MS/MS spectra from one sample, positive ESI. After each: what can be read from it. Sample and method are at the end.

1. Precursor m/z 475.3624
473.3248 / 0.055
457.3513 / 0.454 <C26H49O6+ (H2O lost)>
384.3216 / 0.106
383.3159 / 0.193 <C23H43O4+ (C3H8O3 lost)>
304.2177 / 0.103
303.2624 / 0.069
303.2173 / 0.955 <C16H31O5+>
253.1236 / 0.086
230.1839 / 0.204
229.1794 / 1.000 <C13H25O3+>
191.1105 / 0.101
135.0797 / 0.078
131.0869 / 0.071
127.1479 / 0.353 <C9H19+>
-> Ion C26H51O7+, likely [M+H]+ of C26H50O7; structure open. (p = 0.96). It comes off at 7.9 min.

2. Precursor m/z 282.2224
282.2232 / 1.000 <precursor>
212.1383 / 0.010
211.1350 / 0.072 <C15H17N+•>
210.1277 / 0.073 <C15H16N+ (C5H12 lost)>
170.0951 / 0.011
135.0991 / 0.072
134.0974 / 0.474 <C9H12N+>
106.0652 / 0.019
-> Composition C20H28N+; not identified further. (p = 1.00). It comes off at 8.5 min.

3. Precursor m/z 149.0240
149.0238 / 1.000 <precursor>
122.0305 / 0.023
121.0293 / 0.110 <C7H5O2+ (CO lost)>
-> Composition C8H5O3+; not identified further. (p = 1.00). It comes off at 10.0 min.

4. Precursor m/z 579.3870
579.3882 / 1.000 <precursor>
468.2667 / 0.010
467.2608 / 0.024 <C23H40NaO8+>
322.2049 / 0.020
321.2031 / 0.072 <C17H30NaO4+>
300.2245 / 0.028
299.2212 / 0.085
282.1754 / 0.029
281.1718 / 0.127 <C14H26NaO4+>
187.0962 / 0.020 <C9H15O4+>
169.0852 / 0.017 <C9H13O3+>
129.0553 / 0.024 <C6H9O3+>
111.0448 / 0.036 <C6H7O2+>
101.0603 / 0.020 <C5H9O2+>
-> Ion C31H56NaO8+, likely [M+Na]+ of C31H56O8; structure open. (p = 0.98). It comes off at 10.2 min.

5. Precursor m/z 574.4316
557.4062 / 0.036
301.2274 / 0.021
300.2261 / 0.150
299.2225 / 1.000 <C17H31O4+>
187.0967 / 0.108 <C9H15O4+>
169.0842 / 0.039
129.0543 / 0.093 <C6H9O3+>
111.0443 / 0.081 <C6H7O2+>
101.0596 / 0.041 <C5H9O2+>
-> Ion C31H60NO8+, likely [M+NH4]+ of C31H56O8; structure open. (p = 0.93). It comes off at 10.2 min.

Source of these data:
Species: Cyanobacteria
MS platform: maXis
Project: Cyanobacteria Plate 32 33 34
Keywords: cyanobacterial extracts
Accession: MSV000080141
